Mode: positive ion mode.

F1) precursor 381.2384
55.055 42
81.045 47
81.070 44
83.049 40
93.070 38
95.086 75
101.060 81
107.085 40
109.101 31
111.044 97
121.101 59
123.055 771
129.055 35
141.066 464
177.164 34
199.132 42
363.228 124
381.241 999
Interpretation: Tentative composition C20H33N2O5+. Confidence 0.55. tR 243 s.
Peaks:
- 381.241 C20H33N2O5+ precursor
- 363.228 C20H31N2O4+ (loss of H2O)
- 199.132 C11H19O3+
- 177.164 C13H21+
- 141.066 C6H9N2O2+
- 129.055 C6H9O3+
- 123.055 C6H7N2O+
- 121.101 C9H13+
- 111.044 C6H7O2+
- 109.101 C8H13+
- 107.085 C8H11+
- 101.060 C5H9O2+
- 95.086 C7H11+
- 93.070 C7H9+
- 83.049 C5H7O+
- 81.070 C6H9+
- 81.045 C4H5N2+
- 55.055 C4H7+

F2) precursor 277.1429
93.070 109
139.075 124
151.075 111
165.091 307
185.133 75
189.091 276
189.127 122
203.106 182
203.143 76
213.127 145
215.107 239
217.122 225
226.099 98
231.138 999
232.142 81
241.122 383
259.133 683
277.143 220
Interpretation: Likely formula C16H20O4 ([M+H]+, ion C16H21O4+). Confidence 0.85. tR 246 s.
Peaks:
- 277.143 C16H21O4+ precursor
- 259.133 C16H19O3+ (loss of H2O)
- 241.122 C16H17O2+ (loss of 2 H2O)
- 231.138 C15H19O2+ (loss of CH2O2)
- 217.122 C14H17O2+ (loss of C2H4O2)
- 215.107 C14H15O2+ (loss of C2H6O2)
- 213.127 C15H17O+ (loss of CH2O2 + H2O)
- 203.143 C14H19O+ (loss of C2H2O3)
- 203.106 C13H15O2+ (loss of C3H6O2)
- 189.127 C13H17O+ (loss of C3H4O3)
- 189.091 C12H13O2+ (loss of C4H8O2)
- 185.133 C14H17+ (loss of C2H4O4)
- 165.091 C10H13O2+
- 151.075 C9H11O2+
- 139.075 C8H11O2+
- 93.070 C7H9+
Possible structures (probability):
- CC1=C(C)C(=O)C(CCC2(C)CCC(=O)O2)=C(C)C1=O as [M+H]+ 0.21
- CC(=CCC1=C(C)C(=O)C(C)=C(C)C1=O)CCC(=O)O as [M+H]+ 0.16
- Tocopheronic acid, CC1=C(C)C(=O)C(CCC(C)(O)CCC(=O)O)=C(C)C1=O as [M+H-H2O]+ 0.07
- not listed 0.56

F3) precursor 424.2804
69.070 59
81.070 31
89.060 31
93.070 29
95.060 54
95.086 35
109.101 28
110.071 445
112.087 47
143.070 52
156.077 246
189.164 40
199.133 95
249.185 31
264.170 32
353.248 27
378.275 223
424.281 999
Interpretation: Formula C22H37N3O5 ([M+H]+), rings plus double bonds: 6. No structure assigned. tR 246 s.
Peaks:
- 424.281 C22H38N3O5+ precursor
- 378.275 C21H36N3O3+ (loss of CH2O2)
- 264.170 C14H22N3O2+
- 249.185 C16H25O2+
- 199.133 C11H19O3+
- 189.164 C14H21+
- 156.077 C6H10N3O2+
- 143.070 C7H11O3+
- 112.087 C5H10N3+
- 110.071 C5H8N3+
- 109.101 C8H13+
- 95.086 C7H11+
- 95.060 C5H7N2+
- 93.070 C7H9+
- 81.070 C6H9+
- 69.070 C5H9+

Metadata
Source: Homo sapiens
Mass spectrometer: Q Exactive
Study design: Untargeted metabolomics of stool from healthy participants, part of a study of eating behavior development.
Sample metadata: clinical group: healthy; extract: ethanol-water (9:1); material: stool; method: C18 RP-UHPLC, Q Exactive, positive mode
Dataset: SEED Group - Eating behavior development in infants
